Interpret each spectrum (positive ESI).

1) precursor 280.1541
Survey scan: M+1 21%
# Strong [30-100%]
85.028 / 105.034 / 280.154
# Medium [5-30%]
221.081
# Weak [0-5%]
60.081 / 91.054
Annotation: Composition C15H22NO4+; not identified further. RT = 5.4 min Collision energy 32.
Assigned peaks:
60.081 C3H10N+
85.028 C4H5O2+
105.034 C7H5O+
221.081 C12H13O4+
280.154 precursor
Candidates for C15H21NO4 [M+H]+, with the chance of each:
Phenylacetyl-carnitine, C[N+](C)(C)CC(CC(=O)[O-])OC(=O)Cc1ccccc1, p=0.30
not listed, p=0.70

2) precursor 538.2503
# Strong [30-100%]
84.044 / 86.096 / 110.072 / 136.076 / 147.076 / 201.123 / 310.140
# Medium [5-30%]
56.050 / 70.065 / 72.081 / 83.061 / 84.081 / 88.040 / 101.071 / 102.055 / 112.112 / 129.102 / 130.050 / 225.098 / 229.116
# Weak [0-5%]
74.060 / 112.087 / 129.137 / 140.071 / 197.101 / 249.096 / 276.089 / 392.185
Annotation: Likely formula C24H35N5O9 ([M+H]+, ion C24H36N5O9+). RT = 5.5 min Collision energy 32.
Assigned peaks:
56.050 C3H6N+
70.065 C4H8N+
72.081 C4H10N+
74.060 C3H8NO+
83.061 C4H7N2+
84.044 C4H6NO+
84.081 C5H10N+
86.096 C5H12N+
88.040 C3H6NO2+
101.071 C4H9N2O+
102.055 C4H8NO2+
110.072 C5H8N3+
112.087 C5H10N3+
112.112 C7H14N+
129.102 C6H13N2O+
130.050 C5H8NO3+
136.076 C8H10NO+
140.071 C7H10NO2+
147.076 C5H11N2O3+
197.101 C7H17O6+
201.123 C9H17N2O3+
225.098 C9H13N4O3+
229.116 C8H15N5O3+•
276.089 C15H10N5O+
310.140 C14H20N3O5+

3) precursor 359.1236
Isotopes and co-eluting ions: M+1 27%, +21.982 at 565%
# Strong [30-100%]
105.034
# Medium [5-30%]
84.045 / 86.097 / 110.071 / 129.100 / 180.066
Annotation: Composition C18H19N2O6+; not identified further. RT = 5.5 min Collision energy 32.
Assigned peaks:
84.045 C4H6NO+
86.097 C5H12N+
105.034 C7H5O+
180.066 C9H10NO3+
Candidates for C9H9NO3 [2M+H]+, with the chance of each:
Hippuric acid, O=C(O)CNC(=O)c1ccccc1, p=0.30
not listed, p=0.70

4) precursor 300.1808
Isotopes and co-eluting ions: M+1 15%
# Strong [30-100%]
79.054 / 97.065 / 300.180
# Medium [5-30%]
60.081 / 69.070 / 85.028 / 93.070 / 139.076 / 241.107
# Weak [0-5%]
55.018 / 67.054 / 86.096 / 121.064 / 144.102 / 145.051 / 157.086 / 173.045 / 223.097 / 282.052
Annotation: CAR 8:2;O, C15H25NO5, [M+H]+; acylcarnitine by its class-specific fragments. RT = 5.5 min Collision energy 32.
Assigned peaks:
60.081 C3H10N+
67.054 C5H7+
69.070 C5H9+
79.054 C6H7+
85.028 C4H5O2+
86.096 C5H12N+
93.070 C7H9+
97.065 C6H9O+
121.064 C8H9O+
139.076 C8H11O2+
144.102 C7H14NO2+
157.086 C8H13O3+
223.097 C12H15O4+
241.107 C12H17O5+
300.180 precursor

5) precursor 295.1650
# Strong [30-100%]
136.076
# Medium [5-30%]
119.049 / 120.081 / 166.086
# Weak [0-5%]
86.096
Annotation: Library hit: H-Tyr-Leu-OH; C15H22N2O4; [M+H]+; CC(C)CC(NC(=O)C(N)Cc1ccc(O)cc1)C(=O)O. The isomer H-Tyr-Ile-OH (CCC(C)C(NC(=O)C(N)Cc1ccc(O)cc1)C(=O)O) fits about as well. RT = 5.5 min Collision energy 32.
Assigned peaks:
86.096 C5H12N+
119.049 C8H7O+
120.081 C8H10N+
136.076 C8H10NO+
166.086 C9H12NO2+

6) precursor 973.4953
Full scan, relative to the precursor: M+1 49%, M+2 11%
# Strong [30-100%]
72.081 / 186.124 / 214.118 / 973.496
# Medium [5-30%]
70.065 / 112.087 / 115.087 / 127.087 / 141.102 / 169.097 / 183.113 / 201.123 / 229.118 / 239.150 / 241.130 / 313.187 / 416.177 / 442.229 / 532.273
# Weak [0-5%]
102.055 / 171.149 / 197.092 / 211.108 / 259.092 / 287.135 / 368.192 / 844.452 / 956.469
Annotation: Likely formula C40H68N12O16 ([M+H]+, ion C40H69N12O16+). RT = 5.5 min Collision energy 32.
Assigned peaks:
70.065 C4H8N+
72.081 C4H10N+
102.055 C4H8NO2+
112.087 C5H10N3+
115.087 C5H11N2O+
127.087 C6H11N2O+
141.102 C7H13N2O+
169.097 C8H13N2O2+
171.149 C9H19N2O+
183.113 C9H15N2O2+
186.124 C8H16N3O2+
197.092 C9H13N2O3+
201.123 C9H17N2O3+
211.108 C10H15N2O3+
214.118 C9H16N3O3+
229.118 C10H17N2O4+
239.150 C11H19N4O2+
241.130 C10H17N4O3+
259.092 C10H15N2O6+
313.187 C14H25N4O4+
844.452 C35H62N11O13+
956.469 C40H66N11O16+
973.496 precursor

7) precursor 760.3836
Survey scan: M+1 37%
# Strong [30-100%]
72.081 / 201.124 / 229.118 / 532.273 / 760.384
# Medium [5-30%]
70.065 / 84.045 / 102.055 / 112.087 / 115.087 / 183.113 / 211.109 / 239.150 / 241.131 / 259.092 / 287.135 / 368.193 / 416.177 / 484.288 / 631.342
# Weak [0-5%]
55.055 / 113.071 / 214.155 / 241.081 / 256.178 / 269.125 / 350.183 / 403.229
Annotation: Likely formula C31H53N9O13 ([M+H]+, ion C31H54N9O13+). RT = 5.5 min Collision energy 32.
Assigned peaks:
55.055 C4H7+
70.065 C4H8N+
72.081 C4H10N+
84.045 C4H6NO+
102.055 C4H8NO2+
112.087 C5H10N3+
113.071 C5H9N2O+
115.087 C5H11N2O+
183.113 C9H15N2O2+
201.124 C9H17N2O3+
214.155 C10H20N3O2+
229.118 C10H17N2O4+
239.150 C11H19N4O2+
256.178 C11H22N5O2+
259.092 C10H15N2O6+
269.125 C11H17N4O4+
287.135 C11H19N4O5+
403.229 C15H35N2O10+
631.342 C26H47N8O10+
760.384 precursor

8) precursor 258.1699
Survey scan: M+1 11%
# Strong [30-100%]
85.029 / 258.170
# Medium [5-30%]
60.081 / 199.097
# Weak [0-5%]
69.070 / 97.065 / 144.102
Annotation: Level 3: CAR 6:1 | C13H23NO4 | [M+H]+. RT = 5.6 min Collision energy 32.
Assigned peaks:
60.081 C3H10N+
85.029 C4H5O2+
199.097 C10H15O4+
258.170 precursor

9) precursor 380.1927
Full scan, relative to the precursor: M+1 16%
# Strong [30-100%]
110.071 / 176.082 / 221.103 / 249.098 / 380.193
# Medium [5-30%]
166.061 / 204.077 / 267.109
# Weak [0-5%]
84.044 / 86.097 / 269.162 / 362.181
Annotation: Likely formula C17H25N5O5 ([M+H]+, ion C17H26N5O5+). RT = 5.6 min Collision energy 32.
Assigned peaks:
110.071 C5H8N3+
166.061 C7H8N3O2+
176.082 C9H10N3O+
204.077 C10H10N3O2+
221.103 C10H13N4O2+
249.098 C11H13N4O3+
267.109 C11H15N4O4+
362.181 C17H24N5O4+
380.193 precursor

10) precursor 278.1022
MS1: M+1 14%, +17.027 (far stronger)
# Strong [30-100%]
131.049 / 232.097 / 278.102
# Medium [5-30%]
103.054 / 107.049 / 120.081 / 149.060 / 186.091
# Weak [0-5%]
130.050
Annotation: Likely formula C14H15NO5 ([M+H]+, ion C14H16NO5+). Class: Carboxylic acids and derivatives. RT = 5.6 min Collision energy 32.
Assigned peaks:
103.054 C8H7+
107.049 C7H7O+
120.081 C8H10N+
131.049 C9H7O+
149.060 C9H9O2+
186.091 C12H12NO+
232.097 C13H14NO3+
278.102 precursor
Candidates, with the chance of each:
O=C(O)C1CCC(=O)N1C(Cc1ccccc1)C(=O)O as [M+H]+ (in silico), p=0.17
2-[[(1R)-1-carboxy-2-phenylethyl]amino]pentanedioic acid, O=C(O)CCC(NC(Cc1ccccc1)C(=O)O)C(=O)O as [M+H-H2O]+, p=0.07
O=C(O)C1CC(=O)N(C(Cc2ccccc2)C(=O)O)C1 as [M+H]+, p=0.05
CC(=CC(=O)O)C(=O)NC(Cc1ccccc1)C(=O)O as [M+H]+, p=0.04
not listed, p=0.67

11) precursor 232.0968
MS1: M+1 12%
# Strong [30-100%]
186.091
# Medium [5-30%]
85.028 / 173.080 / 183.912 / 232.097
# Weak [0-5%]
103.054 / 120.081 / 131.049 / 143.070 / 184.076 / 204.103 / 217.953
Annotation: Composition C13H14NO3+; not identified further. May be an in-source fragment of scan 10. RT = 5.6 min Collision energy 32.
Assigned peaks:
85.028 C4H5O2+
103.054 C8H7+
120.081 C8H10N+
131.049 C9H7O+
186.091 C12H12NO+
232.097 precursor

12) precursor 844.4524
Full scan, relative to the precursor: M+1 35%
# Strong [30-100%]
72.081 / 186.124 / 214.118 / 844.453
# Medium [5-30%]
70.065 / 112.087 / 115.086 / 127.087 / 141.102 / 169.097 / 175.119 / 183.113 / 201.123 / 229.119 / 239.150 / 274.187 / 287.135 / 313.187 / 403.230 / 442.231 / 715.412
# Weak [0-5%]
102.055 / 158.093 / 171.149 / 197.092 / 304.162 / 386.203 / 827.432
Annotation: Likely formula C35H61N11O13 ([M+H]+, ion C35H62N11O13+). RT = 5.6 min Collision energy 32.
Assigned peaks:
70.065 C4H8N+
72.081 C4H10N+
102.055 C4H8NO2+
112.087 C5H10N3+
115.086 C5H11N2O+
127.087 C6H11N2O+
141.102 C7H13N2O+
158.093 C6H12N3O2+
169.097 C8H13N2O2+
175.119 C6H15N4O2+
183.113 C9H15N2O2+
186.124 C8H16N3O2+
197.092 C9H13N2O3+
201.123 C9H17N2O3+
214.118 C9H16N3O3+
229.119 C10H17N2O4+
239.150 C11H19N4O2+
274.187 C11H24N5O3+
287.135 C11H19N4O5+
313.187 C14H25N4O4+
844.453 precursor
Candidates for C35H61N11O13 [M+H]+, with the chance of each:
CC(C)C(NC(=O)C(N)CC(N)=O)C(=O)NC(C(=O)NC(CCC(=O)O)C(=O)NC(C(=O)NC(CCCNC(=N)N)C(=O)NC(CCC(=O)O)C(=O)O)C(C)C)C(C)C (in silico), p=0.13
not listed, p=0.87

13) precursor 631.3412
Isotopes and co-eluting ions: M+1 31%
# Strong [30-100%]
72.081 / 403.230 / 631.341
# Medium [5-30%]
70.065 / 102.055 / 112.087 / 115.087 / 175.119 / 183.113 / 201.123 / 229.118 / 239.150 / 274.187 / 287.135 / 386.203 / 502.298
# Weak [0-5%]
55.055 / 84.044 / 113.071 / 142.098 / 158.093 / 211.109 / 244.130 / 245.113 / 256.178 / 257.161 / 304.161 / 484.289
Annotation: Likely formula C26H46N8O10 ([M+H]+, ion C26H47N8O10+). RT = 5.6 min Collision energy 32.
Assigned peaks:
55.055 C4H7+
70.065 C4H8N+
72.081 C4H10N+
84.044 C4H6NO+
102.055 C4H8NO2+
112.087 C5H10N3+
113.071 C5H9N2O+
115.087 C5H11N2O+
142.098 C6H12N3O+
158.093 C6H12N3O2+
175.119 C6H15N4O2+
183.113 C9H15N2O2+
201.123 C9H17N2O3+
229.118 C10H17N2O4+
239.150 C11H19N4O2+
245.113 C10H17N2O5+
256.178 C11H22N5O2+
257.161 C11H21N4O3+
274.187 C11H24N5O3+
304.161 C11H22N5O5+
502.298 C21H40N7O7+
631.341 precursor
Candidates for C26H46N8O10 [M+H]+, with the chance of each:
CC(C)C(NC(=O)C(N)CCC(=O)O)C(=O)NC(C(=O)NC(CCCNC(=N)N)C(=O)NC(CCC(=O)O)C(=O)O)C(C)C (in silico), p=0.11
not listed, p=0.89

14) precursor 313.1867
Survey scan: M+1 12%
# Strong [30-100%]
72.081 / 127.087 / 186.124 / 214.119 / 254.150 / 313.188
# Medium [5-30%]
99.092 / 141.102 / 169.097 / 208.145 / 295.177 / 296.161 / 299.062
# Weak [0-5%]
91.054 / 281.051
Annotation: Composition C14H25N4O4+; not identified further. RT = 5.6 min Collision energy 32.
Assigned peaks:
72.081 C4H10N+
99.092 C5H11N2+
127.087 C6H11N2O+
141.102 C7H13N2O+
169.097 C8H13N2O2+
186.124 C8H16N3O2+
208.145 C11H18N3O+
214.119 C9H16N3O3+
254.150 C12H20N3O3+
295.177 C14H23N4O3+
296.161 C14H22N3O4+
313.188 precursor

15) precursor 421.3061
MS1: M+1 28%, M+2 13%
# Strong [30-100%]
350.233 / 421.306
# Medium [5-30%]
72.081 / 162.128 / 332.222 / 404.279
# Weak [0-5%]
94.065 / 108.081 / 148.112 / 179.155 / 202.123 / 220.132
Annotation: Best ion formula, uncertain: C24H41N2O4+. RT = 5.6 min Collision energy 32.
Assigned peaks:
72.081 C4H10N+
108.081 C7H10N+
148.112 C10H14N+
162.128 C11H16N+
179.155 C11H19N2+
220.132 C13H18NO2+
332.222 C20H30NO3+
350.233 C20H32NO4+
404.279 C24H38NO4+
421.306 precursor

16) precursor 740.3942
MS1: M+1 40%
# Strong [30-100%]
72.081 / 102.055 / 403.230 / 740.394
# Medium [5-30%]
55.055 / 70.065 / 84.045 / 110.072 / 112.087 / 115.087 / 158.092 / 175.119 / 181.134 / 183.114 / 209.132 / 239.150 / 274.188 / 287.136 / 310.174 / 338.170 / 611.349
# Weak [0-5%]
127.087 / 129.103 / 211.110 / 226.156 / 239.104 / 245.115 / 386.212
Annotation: Level 4: C41H50FN7O5 | [M+H]+. RT = 5.6 min Collision energy 32.
Assigned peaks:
55.055 C4H7+
70.065 C4H8N+
72.081 C4H10N+
84.045 C4H6NO+
102.055 C4H8NO2+
112.087 C5H10N3+
115.087 C5H11N2O+
127.087 C6H11N2O+
129.103 C6H13N2O+
175.119 C6H15N4O2+
209.132 C16H17+
239.150 C11H19N4O2+
274.188 C11H24N5O3+
287.136 C11H19N4O5+
403.230 C25H28FN4+
740.394 precursor

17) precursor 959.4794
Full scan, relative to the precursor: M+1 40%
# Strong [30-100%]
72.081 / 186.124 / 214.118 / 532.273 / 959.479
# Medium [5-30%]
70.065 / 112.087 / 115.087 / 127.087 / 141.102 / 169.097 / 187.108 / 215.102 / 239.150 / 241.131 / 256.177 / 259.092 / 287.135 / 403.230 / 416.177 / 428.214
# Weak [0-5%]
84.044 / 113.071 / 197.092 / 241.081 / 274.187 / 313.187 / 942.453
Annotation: Likely formula C39H66N12O16 ([M+H]+, ion C39H67N12O16+). RT = 5.7 min Collision energy 32.
Assigned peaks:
70.065 C4H8N+
72.081 C4H10N+
84.044 C4H6NO+
112.087 C5H10N3+
113.071 C5H9N2O+
115.087 C5H11N2O+
127.087 C6H11N2O+
141.102 C7H13N2O+
169.097 C8H13N2O2+
186.124 C8H16N3O2+
187.108 C8H15N2O3+
197.092 C9H13N2O3+
214.118 C9H16N3O3+
215.102 C9H15N2O4+
239.150 C11H19N4O2+
256.177 C11H22N5O2+
259.092 C10H15N2O6+
274.187 C11H24N5O3+
942.453 C39H64N11O16+
959.479 precursor

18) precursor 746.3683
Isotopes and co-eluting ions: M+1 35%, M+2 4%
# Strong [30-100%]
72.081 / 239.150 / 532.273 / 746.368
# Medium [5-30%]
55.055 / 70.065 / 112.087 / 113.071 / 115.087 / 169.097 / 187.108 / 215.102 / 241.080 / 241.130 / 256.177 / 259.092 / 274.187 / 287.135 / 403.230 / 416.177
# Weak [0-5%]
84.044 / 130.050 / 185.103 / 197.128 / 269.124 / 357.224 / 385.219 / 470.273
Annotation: Likely formula C30H51N9O13 ([M+H]+, ion C30H52N9O13+). RT = 5.7 min Collision energy 32.
Assigned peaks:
55.055 C4H7+
70.065 C4H8N+
72.081 C4H10N+
84.044 C4H6NO+
112.087 C5H10N3+
113.071 C5H9N2O+
115.087 C5H11N2O+
169.097 C8H13N2O2+
185.103 C7H13N4O2+
187.108 C8H15N2O3+
197.128 C10H17N2O2+
215.102 C9H15N2O4+
239.150 C11H19N4O2+
241.130 C10H17N4O3+
256.177 C11H22N5O2+
259.092 C10H15N2O6+
274.187 C11H24N5O3+
287.135 C11H19N4O5+
746.368 precursor
Candidates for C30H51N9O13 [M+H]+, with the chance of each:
CC(C)C(N)C(=O)NC(CC(=O)O)C(=O)NC(C(=O)NC(CCCNC(=N)N)C(=O)NC(CCC(=O)O)C(=O)NC(CCC(=O)O)C(=O)O)C(C)C (in silico), p=0.13
not listed, p=0.87

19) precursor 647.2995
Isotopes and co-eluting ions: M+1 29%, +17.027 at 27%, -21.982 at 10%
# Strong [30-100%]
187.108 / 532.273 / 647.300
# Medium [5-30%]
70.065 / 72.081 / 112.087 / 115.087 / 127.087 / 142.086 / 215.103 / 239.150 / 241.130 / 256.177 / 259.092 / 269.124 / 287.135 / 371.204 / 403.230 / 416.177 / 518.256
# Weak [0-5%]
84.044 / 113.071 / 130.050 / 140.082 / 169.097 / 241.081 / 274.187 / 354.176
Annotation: Likely formula C25H42N8O12 ([M+H]+, ion C25H43N8O12+). Class: Polypeptides. RT = 5.7 min Collision energy 32.
Assigned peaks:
70.065 C4H8N+
72.081 C4H10N+
84.044 C4H6NO+
112.087 C5H10N3+
113.071 C5H9N2O+
115.087 C5H11N2O+
127.087 C6H11N2O+
130.050 C5H8NO3+
140.082 C6H10N3O+
142.086 C7H12NO2+
169.097 C8H13N2O2+
187.108 C8H15N2O3+
215.103 C9H15N2O4+
239.150 C11H19N4O2+
241.130 C10H17N4O3+
256.177 C11H22N5O2+
259.092 C10H15N2O6+
274.187 C11H24N5O3+
287.135 C11H19N4O5+
518.256 C20H36N7O9+
532.273 C21H38N7O9+
647.300 precursor
Candidates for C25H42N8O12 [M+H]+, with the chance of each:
CC(C)C(NC(=O)C(N)CC(=O)O)C(=O)NC(CCCNC(=N)N)C(=O)NC(CCC(=O)O)C(=O)NC(CCC(=O)O)C(=O)O (in silico), p=0.20
not listed, p=0.80

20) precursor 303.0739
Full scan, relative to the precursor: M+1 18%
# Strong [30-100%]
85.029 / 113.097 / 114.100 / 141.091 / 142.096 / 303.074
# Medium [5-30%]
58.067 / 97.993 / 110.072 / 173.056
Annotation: Likely formula C13H16N2O4 ([M+K]+, ion C13H16KN2O4+). This ion alone may not settle the call. RT = 5.7 min Collision energy 32.
Assigned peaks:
85.029 C4H5O2+
113.097 C7H13O+
141.091 C8H13O2+
173.056 C6H9N2O4+
303.074 precursor

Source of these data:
Organism: Homo sapiens
Mass spectrometer: Thermo Q Exactive HF-X Orbitrap
Birth outcome: Not-live birth
Material: seminal plasma
Clinical group: normal semen quality
Sample metadata: seminal quality: NSQ; chromatography: Reversed phase; Acquity UPLC HSS T3 C18 (100 x 2.1mm, 1.8um)
Project: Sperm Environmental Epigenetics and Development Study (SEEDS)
